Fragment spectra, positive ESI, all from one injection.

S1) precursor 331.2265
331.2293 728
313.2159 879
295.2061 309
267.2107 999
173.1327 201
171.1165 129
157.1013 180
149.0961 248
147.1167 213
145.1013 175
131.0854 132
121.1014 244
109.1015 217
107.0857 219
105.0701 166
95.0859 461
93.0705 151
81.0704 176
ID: No confident match or formula. tR 3.4 min.

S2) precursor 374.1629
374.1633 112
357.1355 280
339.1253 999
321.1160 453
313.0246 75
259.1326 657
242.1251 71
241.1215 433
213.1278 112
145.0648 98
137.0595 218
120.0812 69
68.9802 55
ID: Likely formula C17H24O6S ([M+NH4]+, ion C17H28NO6S+). (p = 0.95). tR 3.5 min.
Annotated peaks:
- 68.9802 = C3HS+
- 137.0595 = C8H9O2+
- 145.0648 = C10H9O+
- 213.1278 = C15H17O+
- 259.1326 = C16H19O3+
- 321.1160 = C17H21O4S+ (2 H2O + NH3 lost)
- 339.1253 = C17H23O5S+ (H2O + NH3 lost)
- 374.1633 = C17H28NO6S+ (precursor)

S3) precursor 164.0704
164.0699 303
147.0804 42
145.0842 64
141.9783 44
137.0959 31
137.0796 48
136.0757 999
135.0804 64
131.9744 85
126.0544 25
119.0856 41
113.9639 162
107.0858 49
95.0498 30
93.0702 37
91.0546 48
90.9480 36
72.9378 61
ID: The ion is C9H10NO2+. (p = 0.98). tR 3.5 min.
Chance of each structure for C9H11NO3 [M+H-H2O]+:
- 15% Tyrosine, NC(Cc1ccc(O)cc1)C(=O)O
- 5% 2-(2-imino-6-oxocyclohexylidene)propanoic acid, CC(C(=O)O)=C1C(=N)CCCC1=O
- 4% CC(=O)c1c(CO)cnc(C)c1O
- 3% 3-Hydroxyphenylalanine, NC(Cc1cccc(O)c1)C(=O)O
- 73% not listed
Annotated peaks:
- 91.0546 = C7H7+ (C2H3NO2 lost)
- 136.0757 = C8H10NO+ (CO lost)
- 164.0699 = C9H10NO2+ (precursor)

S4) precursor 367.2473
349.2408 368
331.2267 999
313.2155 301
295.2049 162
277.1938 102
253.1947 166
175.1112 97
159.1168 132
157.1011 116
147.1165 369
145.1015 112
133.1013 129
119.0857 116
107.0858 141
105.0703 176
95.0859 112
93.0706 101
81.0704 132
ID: Likely formula C21H34O5 ([M+H]+, ion C21H35O5+). (p = 0.96). tR 3.5 min.
Chance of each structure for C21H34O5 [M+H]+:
- 19% Cortolone, CC12CCC(O)CC1CCC1C2C(=O)CC2(C)C1CCC2(O)C(O)CO
- 3% CC12CC(=O)C3C(CCC4C(O)C(O)CCC43C)C1CCC2C(O)CO (in silico)
- 78% not listed
Annotated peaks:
- 81.0704 = C6H9+
- 93.0706 = C7H9+
- 95.0859 = C7H11+
- 105.0703 = C8H9+
- 107.0858 = C8H11+
- 119.0857 = C9H11+
- 133.1013 = C10H13+
- 145.1015 = C11H13+
- 147.1165 = C11H15+
- 157.1011 = C12H13+
- 159.1168 = C12H15+
- 175.1112 = C12H15O+
- 253.1947 = C19H25+
- 295.2049 = C21H27O+ (H8O4 lost)
- 313.2155 = C21H29O2+ (3 H2O lost)
- 331.2267 = C21H31O3+ (2 H2O lost)

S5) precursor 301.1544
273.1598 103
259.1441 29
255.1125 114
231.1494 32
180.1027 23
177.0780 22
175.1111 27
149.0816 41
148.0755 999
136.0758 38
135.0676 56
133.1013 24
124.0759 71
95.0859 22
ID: The ion is C17H21N2O3+. (p = 1.00). tR 3.5 min.
Annotated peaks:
- 124.0759 = C7H10NO+
- 148.0755 = C9H10NO+
- 255.1125 = C15H15N2O2+ (C2H6O lost)
- 273.1598 = C16H21N2O2+ (CO lost)

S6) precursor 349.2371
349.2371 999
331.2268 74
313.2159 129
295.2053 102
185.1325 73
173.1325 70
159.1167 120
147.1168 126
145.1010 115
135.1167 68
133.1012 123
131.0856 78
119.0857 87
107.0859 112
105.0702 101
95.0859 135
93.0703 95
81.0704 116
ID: The ion is C21H33O4+. (p = 1.00). tR 3.5 min.
Annotated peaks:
- 81.0704 = C6H9+
- 93.0703 = C7H9+
- 95.0859 = C7H11+
- 105.0702 = C8H9+
- 107.0859 = C8H11+
- 119.0857 = C9H11+
- 131.0856 = C10H11+
- 133.1012 = C10H13+
- 135.1167 = C10H15+
- 145.1010 = C11H13+
- 147.1168 = C11H15+
- 159.1167 = C12H15+
- 173.1325 = C13H17+
- 185.1325 = C14H17+
- 295.2053 = C21H27O+ (3 H2O lost)
- 313.2159 = C21H29O2+ (2 H2O lost)
- 331.2268 = C21H31O3+ (H2O lost)
- 349.2371 = C21H33O4+ (precursor)

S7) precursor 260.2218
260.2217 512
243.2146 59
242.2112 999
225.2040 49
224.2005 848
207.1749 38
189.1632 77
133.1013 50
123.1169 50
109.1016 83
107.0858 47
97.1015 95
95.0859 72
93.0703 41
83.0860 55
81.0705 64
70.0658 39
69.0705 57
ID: Likely formula C14H29NO3 ([M+H]+, ion C14H30NO3+). (p = 0.99). tR 3.5 min.
Annotated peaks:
- 69.0705 = C5H9+
- 81.0705 = C6H9+
- 83.0860 = C6H11+
- 93.0703 = C7H9+
- 95.0859 = C7H11+
- 97.1015 = C7H13+
- 107.0858 = C8H11+
- 109.1016 = C8H13+
- 123.1169 = C9H15+
- 133.1013 = C10H13+
- 189.1632 = C14H21+ (H9NO3 lost)
- 224.2005 = C14H26NO+ (2 H2O lost)
- 242.2112 = C14H28NO2+ (H2O lost)
- 260.2217 = C14H30NO3+ (precursor)

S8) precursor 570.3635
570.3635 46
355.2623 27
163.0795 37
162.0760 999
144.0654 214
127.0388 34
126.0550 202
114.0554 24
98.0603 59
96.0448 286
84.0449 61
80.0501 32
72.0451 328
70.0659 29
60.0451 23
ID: The ion is C30H52NO9+. (p = 0.96). tR 3.6 min.
Annotated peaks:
- 72.0451 = C3H6NO+
- 84.0449 = C4H6NO+
- 96.0448 = C5H6NO+
- 98.0603 = C5H8NO+
- 126.0550 = C6H8NO2+
- 144.0654 = C6H10NO3+
- 162.0760 = C6H12NO4+
- 570.3635 = C30H52NO9+ (precursor)

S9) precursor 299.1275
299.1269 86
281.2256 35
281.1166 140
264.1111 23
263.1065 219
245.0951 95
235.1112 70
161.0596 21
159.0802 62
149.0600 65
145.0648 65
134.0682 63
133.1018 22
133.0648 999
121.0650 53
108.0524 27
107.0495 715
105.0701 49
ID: [M+H]+ of Enterolactone (C18H18O4); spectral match. O=C1OCC(Cc2cccc(O)c2)C1Cc1cccc(O)c1. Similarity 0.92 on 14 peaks. tR 3.6 min.
Annotated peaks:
- 105.0701 = C8H9+
- 107.0495 = C7H7O+ (*Cc1cccc(O)c1)
- 121.0650 = C8H9O+
- 133.0648 = C9H9O+
- 145.0648 = C10H9O+
- 149.0600 = C9H9O2+
- 159.0802 = C11H11O+
- 161.0596 = C10H9O2+
- 235.1112 = C17H15O+ (CH2O2 + H2O lost)
- 263.1065 = C18H15O2+ (2 H2O lost)
- 281.1166 = C18H17O3+ (H2O lost)
- 299.1269 = C18H19O4+ (precursor)

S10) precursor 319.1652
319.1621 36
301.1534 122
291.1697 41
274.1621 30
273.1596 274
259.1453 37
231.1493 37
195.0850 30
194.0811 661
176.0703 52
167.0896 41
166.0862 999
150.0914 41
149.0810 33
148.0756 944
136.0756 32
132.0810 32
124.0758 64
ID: Likely formula C17H22N2O4 ([M+H]+, ion C17H23N2O4+). (p = 0.96). tR 3.6 min.
Annotated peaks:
- 124.0758 = C7H10NO+
- 148.0756 = C9H10NO+
- 150.0914 = C9H12NO+
- 166.0862 = C9H12NO2+
- 176.0703 = C10H10NO2+
- 194.0811 = C10H12NO3+
- 273.1596 = C16H21N2O2+ (CH2O2 lost)
- 291.1697 = C16H23N2O3+ (CO lost)
- 319.1621 = C17H23N2O4+ (precursor)

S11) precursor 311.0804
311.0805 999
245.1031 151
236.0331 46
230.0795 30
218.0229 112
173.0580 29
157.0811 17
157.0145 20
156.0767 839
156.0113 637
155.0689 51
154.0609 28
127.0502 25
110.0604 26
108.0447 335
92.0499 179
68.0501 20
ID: Neutral formula C12H14N4O4S ([M+H]+); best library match Sulfadimethoxine, SMILES COc1cc(NS(=O)(=O)c2ccc(N)cc2)nc(OC)n1. The isomer Sulfadoxine (COc1ncnc(NS(=O)(=O)c2ccc(N)cc2)c1OC) fits about as well. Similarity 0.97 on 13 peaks. tR 3.6 min.
Annotated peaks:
- 92.0499 = C6H6N+
- 108.0447 = C6H6NO+
- 110.0604 = C6H8NO+
- 127.0502 = C5H7N2O2+
- 154.0609 = C6H8N3O2+
- 156.0113 = C6H6NO2S+
- 156.0767 = C6H10N3O2+
- 218.0229 = C6H8N3O4S+ (C6H7N lost)
- 245.1031 = C12H13N4O2+ (H2O2S lost)
- 311.0805 = C12H15N4O4S+ (precursor)

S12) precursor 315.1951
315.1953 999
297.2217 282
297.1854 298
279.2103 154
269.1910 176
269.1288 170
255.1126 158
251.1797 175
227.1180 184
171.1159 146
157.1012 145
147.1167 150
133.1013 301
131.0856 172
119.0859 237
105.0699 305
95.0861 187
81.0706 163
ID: The ion is C20H27O3+. (p = 1.00). tR 3.6 min.
Annotated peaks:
- 81.0706 = C6H9+
- 95.0861 = C7H11+
- 105.0699 = C8H9+
- 119.0859 = C9H11+
- 131.0856 = C10H11+
- 133.1013 = C10H13+
- 147.1167 = C11H15+
- 157.1012 = C12H13+
- 251.1797 = C19H23+ (CH2O2 + H2O lost)
- 269.1910 = C19H25O+ (CH2O2 lost)
- 297.1854 = C20H25O2+ (H2O lost)
- 315.1953 = C20H27O3+ (precursor)

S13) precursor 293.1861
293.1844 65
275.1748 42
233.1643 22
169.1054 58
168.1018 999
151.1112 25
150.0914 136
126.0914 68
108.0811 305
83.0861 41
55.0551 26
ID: The ion is C16H25N2O3+. (p = 0.98). tR 3.7 min.
Annotated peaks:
- 83.0861 = C6H11+
- 108.0811 = C7H10N+
- 126.0914 = C7H12NO+
- 150.0914 = C9H12NO+
- 168.1018 = C9H14NO2+
- 275.1748 = C16H23N2O2+ (H2O lost)
- 293.1844 = C16H25N2O3+ (precursor)

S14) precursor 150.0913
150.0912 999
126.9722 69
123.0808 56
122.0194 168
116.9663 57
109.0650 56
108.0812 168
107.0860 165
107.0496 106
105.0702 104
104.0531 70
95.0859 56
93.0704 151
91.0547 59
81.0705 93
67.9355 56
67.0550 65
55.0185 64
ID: The ion is C9H12NO+. (p = 0.98). tR 3.7 min.
Annotated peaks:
- 55.0185 = C3H3O+ (C6H9N lost)
- 67.0550 = C5H7+ (C4H5NO lost)
- 81.0705 = C6H9+ (C3H3NO lost)
- 91.0547 = C7H7+ (C2H5NO lost)
- 93.0704 = C7H9+ (C2H3NO lost)
- 95.0859 = C7H11+ (C2HNO lost)
- 105.0702 = C8H9+ (CH3NO lost)
- 107.0496 = C7H7O+ (C2H5N lost)
- 107.0860 = C8H11+ (HNCO lost)
- 108.0812 = C7H10N+ (C2H2O lost)
- 109.0650 = C7H9O+ (C2H3N lost)
- 123.0808 = C8H11O+ (HCN lost)
- 150.0912 = C9H12NO+ (precursor)

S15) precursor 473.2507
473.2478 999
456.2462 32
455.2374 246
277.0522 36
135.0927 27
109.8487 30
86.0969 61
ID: No annotation. tR 3.7 min.

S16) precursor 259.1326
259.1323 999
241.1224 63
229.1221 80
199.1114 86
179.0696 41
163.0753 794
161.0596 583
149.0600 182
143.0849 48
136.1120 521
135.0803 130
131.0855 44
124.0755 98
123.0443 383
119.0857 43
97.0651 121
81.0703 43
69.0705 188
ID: The ion is C16H19O3+. (p = 1.00). tR 3.7 min.
Annotated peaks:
- 69.0705 = C5H9+
- 81.0703 = C6H9+
- 97.0651 = C6H9O+
- 119.0857 = C9H11+
- 123.0443 = C7H7O2+
- 131.0855 = C10H11+
- 135.0803 = C9H11O+
- 143.0849 = C11H11+
- 149.0600 = C9H9O2+
- 161.0596 = C10H9O2+ (C6H10O lost)
- 163.0753 = C10H11O2+ (C6H8O lost)
- 179.0696 = C10H11O3+ (C6H8 lost)
- 199.1114 = C14H15O+ (C2H4O2 lost)
- 229.1221 = C15H17O2+ (CH2O lost)
- 241.1224 = C16H17O2+ (H2O lost)
- 259.1323 = C16H19O3+ (precursor)

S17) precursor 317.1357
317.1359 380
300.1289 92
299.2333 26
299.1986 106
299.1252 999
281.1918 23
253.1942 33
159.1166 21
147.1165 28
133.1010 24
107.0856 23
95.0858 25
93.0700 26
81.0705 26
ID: Likely formula C16H22O5 ([M+Na]+, ion C16H22NaO5+). (p = 0.95). tR 3.7 min.
Annotated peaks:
- 299.1252 = C16H20NaO4+ (H2O lost)
- 317.1359 = C16H22NaO5+ (precursor)

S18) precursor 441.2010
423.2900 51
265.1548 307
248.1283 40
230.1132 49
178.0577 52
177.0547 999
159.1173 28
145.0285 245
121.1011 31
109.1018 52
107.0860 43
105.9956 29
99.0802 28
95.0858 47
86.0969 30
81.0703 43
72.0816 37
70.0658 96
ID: Formula C24H28N2O6, ion [M+H]+. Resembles Diferuloyl putrescine (COc1cc(C=CC(=O)NCCCCNC(=O)C=Cc2ccc(O)c(OC)c2)ccc1O) but not peak for peak; possibly an isomer. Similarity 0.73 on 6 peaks. tR 3.7 min.
Annotated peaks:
- 145.0285 = C9H5O2+
- 177.0547 = C10H9O3+
- 248.1283 = C14H18NO3+
- 265.1548 = C14H21N2O3+

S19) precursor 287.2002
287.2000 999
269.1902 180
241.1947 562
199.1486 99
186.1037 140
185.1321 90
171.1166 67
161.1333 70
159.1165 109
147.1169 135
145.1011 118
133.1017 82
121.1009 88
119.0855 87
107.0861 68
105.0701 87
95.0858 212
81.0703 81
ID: The ion is C19H27O2+. (p = 1.00). tR 3.7 min.
Annotated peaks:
- 81.0703 = C6H9+
- 95.0858 = C7H11+
- 105.0701 = C8H9+
- 107.0861 = C8H11+
- 119.0855 = C9H11+
- 121.1009 = C9H13+
- 133.1017 = C10H13+
- 145.1011 = C11H13+
- 147.1169 = C11H15+
- 159.1165 = C12H15+
- 161.1333 = C12H17+
- 171.1166 = C13H15+
- 185.1321 = C14H17+
- 186.1037 = C13H14O+•
- 199.1486 = C15H19+ (C4H8O2 lost)
- 241.1947 = C18H25+ (CH2O2 lost)
- 269.1902 = C19H25O+ (H2O lost)
- 287.2000 = C19H27O2+ (precursor)

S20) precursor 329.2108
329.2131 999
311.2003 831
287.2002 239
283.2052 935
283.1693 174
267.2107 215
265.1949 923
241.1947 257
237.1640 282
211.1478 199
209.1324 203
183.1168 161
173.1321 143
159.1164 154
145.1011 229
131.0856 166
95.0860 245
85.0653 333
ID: Level 3: related to the [M+H-H2O]+ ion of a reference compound, CC1(C(=O)O)CCCC2(C)C1CCC13CC(CCC21)C1(CO)OC31, with +C (+12.0000 Da). 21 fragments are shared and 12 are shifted. That gives C21H29O3+. Treat the relationship as a lead only. tR 3.7 min.
Annotated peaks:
- 95.0860 = C7H11+
- 131.0856 = C10H11+
- 145.1011 = C11H13+
- 159.1164 = C12H15+
- 173.1321 = C13H17+
- 183.1168 = C14H15+
- 209.1324 = C16H17+
- 211.1478 = C16H19+
- 237.1640 = C18H21+ (C3H8O3 lost)
- 241.1947 = C18H25+ (C3H4O3 lost)
- 265.1949 = C20H25+ (CH2O2 + H2O lost)
- 283.2052 = C20H27O+ (CH2O2 lost)
- 287.2002 = C19H27O2+ (C2H2O lost)
- 311.2003 = C21H27O2+ (H2O lost)
- 329.2131 = C21H29O3+ (precursor)

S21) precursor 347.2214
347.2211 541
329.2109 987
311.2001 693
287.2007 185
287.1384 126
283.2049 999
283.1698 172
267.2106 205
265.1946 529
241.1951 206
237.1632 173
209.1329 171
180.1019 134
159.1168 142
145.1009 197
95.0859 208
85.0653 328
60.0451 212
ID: Likely formula C21H30O4 ([M+H]+, ion C21H31O4+). (p = 0.81). tR 3.7 min.
Annotated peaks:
- 85.0653 = C5H9O+
- 95.0859 = C7H11+
- 145.1009 = C11H13+
- 159.1168 = C12H15+
- 237.1632 = C18H21+
- 241.1951 = C18H25+
- 265.1946 = C20H25+ (CH6O4 lost)
- 267.2106 = C20H27+ (CH4O4 lost)
- 283.1698 = C19H23O2+ (C2H8O2 lost)
- 283.2049 = C20H27O+ (CH2O2 + H2O lost)
- 287.2007 = C19H27O2+ (C2H4O2 lost)
- 311.2001 = C21H27O2+ (2 H2O lost)
- 329.2109 = C21H29O3+ (H2O lost)
- 347.2211 = C21H31O4+ (precursor)

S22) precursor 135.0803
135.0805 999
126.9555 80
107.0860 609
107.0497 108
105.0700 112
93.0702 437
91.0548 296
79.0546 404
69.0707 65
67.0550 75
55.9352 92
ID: The ion is C9H11O+. (p = 1.00). tR 3.8 min.
Annotated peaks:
- 67.0550 = C5H7+ (C4H4O lost)
- 69.0707 = C5H9+ (C4H2O lost)
- 79.0546 = C6H7+ (C3H4O lost)
- 91.0548 = C7H7+ (C2H4O lost)
- 93.0702 = C7H9+ (C2H2O lost)
- 105.0700 = C8H9+ (CH2O lost)
- 107.0497 = C7H7O+ (C2H4 lost)
- 107.0860 = C8H11+ (CO lost)
- 135.0805 = C9H11O+ (precursor)

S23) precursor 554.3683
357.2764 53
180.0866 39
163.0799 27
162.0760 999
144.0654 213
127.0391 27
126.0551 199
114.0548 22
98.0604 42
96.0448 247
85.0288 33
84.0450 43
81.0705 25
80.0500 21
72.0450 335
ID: Likely formula C30H51NO8 ([M+H]+, ion C30H52NO8+). Likely class: Steroids and steroid derivatives. (p = 0.90). tR 3.8 min.
Annotated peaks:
- 72.0450 = C3H6NO+
- 84.0450 = C4H6NO+
- 96.0448 = C5H6NO+
- 98.0604 = C5H8NO+
- 126.0551 = C6H8NO2+
- 144.0654 = C6H10NO3+
- 162.0760 = C6H12NO4+

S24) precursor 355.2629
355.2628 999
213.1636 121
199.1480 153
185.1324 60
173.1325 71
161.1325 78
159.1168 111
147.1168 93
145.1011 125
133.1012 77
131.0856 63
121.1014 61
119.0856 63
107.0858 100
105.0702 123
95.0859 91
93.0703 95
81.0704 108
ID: The ion is C24H35O2+. (p = 1.00). tR 3.8 min.
Annotated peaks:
- 81.0704 = C6H9+
- 93.0703 = C7H9+
- 95.0859 = C7H11+
- 105.0702 = C8H9+
- 107.0858 = C8H11+
- 119.0856 = C9H11+
- 121.1014 = C9H13+
- 131.0856 = C10H11+
- 133.1012 = C10H13+
- 145.1011 = C11H13+
- 147.1168 = C11H15+
- 159.1168 = C12H15+
- 161.1325 = C12H17+
- 173.1325 = C13H17+
- 185.1324 = C14H17+
- 199.1480 = C15H19+
- 213.1636 = C16H21+
- 355.2628 = C24H35O2+ (precursor)

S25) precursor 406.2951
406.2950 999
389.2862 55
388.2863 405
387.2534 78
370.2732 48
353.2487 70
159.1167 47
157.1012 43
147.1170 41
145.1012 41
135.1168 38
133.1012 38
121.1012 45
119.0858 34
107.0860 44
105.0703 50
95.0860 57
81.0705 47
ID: Likely formula C24H39NO4 ([M+H]+, ion C24H40NO4+). (p = 0.75). tR 3.8 min.
Chance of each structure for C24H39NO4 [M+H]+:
- 13% CC(CCC(=O)O)C1CCC2C3C(=NO)CC4CC(O)CCC4(C)C3CCC12C
- 10% CC(CCC(=O)O)C1CCC2C3NC(=O)CC4CC(O)CCC4(C)C3CCC12C
- 6% CC(CCC(=O)O)C1CCC2C3CCC4CC(O)CCC4(C)C3CC(=O)NC12C
- 6% CC(CCC(=O)O)C1CCC2C3C(N)C(=O)C4CC(O)CCC4(C)C3CCC12C (in silico)
- 4% CC(CCC(=O)O)C1CCC2C1(C)CCC1C3(C)CCC(O)CC3CC(=O)C12N
- 61% not listed
Annotated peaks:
- 81.0705 = C6H9+
- 95.0860 = C7H11+
- 105.0703 = C8H9+
- 107.0860 = C8H11+
- 119.0858 = C9H11+
- 121.1012 = C9H13+
- 133.1012 = C10H13+
- 135.1168 = C10H15+
- 145.1012 = C11H13+
- 147.1170 = C11H15+
- 157.1012 = C12H13+
- 159.1167 = C12H15+
- 353.2487 = C24H33O2+ (2 H2O + NH3 lost)
- 370.2732 = C24H36NO2+ (2 H2O lost)
- 388.2863 = C24H38NO3+ (H2O lost)
- 406.2950 = C24H40NO4+ (precursor)

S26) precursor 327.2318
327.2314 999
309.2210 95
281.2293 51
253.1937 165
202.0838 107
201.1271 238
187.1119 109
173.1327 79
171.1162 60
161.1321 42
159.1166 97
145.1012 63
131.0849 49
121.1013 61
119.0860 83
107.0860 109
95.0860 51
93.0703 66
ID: The ion is C22H31O2+. (p = 0.99). tR 3.8 min.
Chance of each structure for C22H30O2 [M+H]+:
- 11% CC(C=CC1=C(C)C2CCC2CC1(C)C)=CC=CC(C)=CC(=O)O
- 89% not listed
Annotated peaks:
- 93.0703 = C7H9+
- 95.0860 = C7H11+
- 107.0860 = C8H11+
- 119.0860 = C9H11+
- 121.1013 = C9H13+
- 131.0849 = C10H11+
- 145.1012 = C11H13+
- 159.1166 = C12H15+
- 161.1321 = C12H17+
- 171.1162 = C13H15+
- 173.1327 = C13H17+
- 187.1119 = C13H15O+
- 201.1271 = C14H17O+
- 309.2210 = C22H29O+ (H2O lost)
- 327.2314 = C22H31O2+ (precursor)

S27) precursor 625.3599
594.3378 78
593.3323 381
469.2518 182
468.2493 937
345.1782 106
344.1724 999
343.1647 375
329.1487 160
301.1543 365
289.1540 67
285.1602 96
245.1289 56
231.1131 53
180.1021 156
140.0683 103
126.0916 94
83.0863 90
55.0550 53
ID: Likely formula C34H48N4O7 ([M+H]+, ion C34H49N4O7+). Likely class: Tetrapyrroles and derivatives. (p = 0.97). tR 3.8 min.
Annotated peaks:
- 55.0550 = C4H7+
- 83.0863 = C6H11+
- 126.0916 = C7H12NO+
- 180.1021 = C10H14NO2+
- 231.1131 = C13H15N2O2+
- 245.1289 = C14H17N2O2+
- 285.1602 = C17H21N2O2+
- 289.1540 = C16H21N2O3+
- 301.1543 = C17H21N2O3+
- 329.1487 = C18H21N2O4+
- 343.1647 = C19H23N2O4+
- 344.1724 = C19H24N2O4+•
- 468.2493 = C26H34N3O5+
- 593.3323 = C33H45N4O6+ (CH4O lost)

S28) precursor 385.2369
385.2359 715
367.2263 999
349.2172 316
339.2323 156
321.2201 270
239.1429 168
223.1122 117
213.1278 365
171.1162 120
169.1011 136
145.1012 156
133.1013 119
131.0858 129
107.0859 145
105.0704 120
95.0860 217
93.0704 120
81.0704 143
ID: The ion is C24H33O4+. Likely class: Steroids and steroid derivatives. (p = 0.96). tR 3.8 min.
Annotated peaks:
- 81.0704 = C6H9+
- 93.0704 = C7H9+
- 95.0860 = C7H11+
- 105.0704 = C8H9+
- 107.0859 = C8H11+
- 131.0858 = C10H11+
- 133.1013 = C10H13+
- 145.1012 = C11H13+
- 169.1011 = C13H13+
- 171.1162 = C13H15+
- 213.1278 = C15H17O+
- 223.1122 = C16H15O+
- 239.1429 = C17H19O+
- 339.2323 = C23H31O2+ (CH2O2 lost)
- 349.2172 = C24H29O2+ (2 H2O lost)
- 367.2263 = C24H31O3+ (H2O lost)
- 385.2359 = C24H33O4+ (precursor)

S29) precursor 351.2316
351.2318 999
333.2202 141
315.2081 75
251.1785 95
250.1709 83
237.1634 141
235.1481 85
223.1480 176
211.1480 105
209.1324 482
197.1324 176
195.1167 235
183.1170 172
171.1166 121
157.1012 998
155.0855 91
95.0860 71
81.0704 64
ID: The ion is C24H31O2+. (p = 0.96). tR 3.9 min.
Annotated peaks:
- 81.0704 = C6H9+
- 95.0860 = C7H11+
- 155.0855 = C12H11+
- 157.1012 = C12H13+
- 171.1166 = C13H15+
- 183.1170 = C14H15+
- 195.1167 = C15H15+
- 197.1324 = C15H17+
- 209.1324 = C16H17+
- 211.1480 = C16H19+
- 223.1480 = C17H19+
- 235.1481 = C18H19+
- 237.1634 = C18H21+
- 351.2318 = C24H31O2+ (precursor)

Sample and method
Organism: Rattus norvegicus
Mass spectrometer: Q Exactive
This injection: time: time point 4; treatment: control diet; sleep: sleep deprivation; extract: methanol-water methanol-water (1:1); strain: Sprague Dawley; method: C18 reverse phase, positive mode, Q Exactive; material: feces; latitude and longitude as deposited: 42.06 N, 87.67 W
Study: ONR Primary - Stool and Plasma
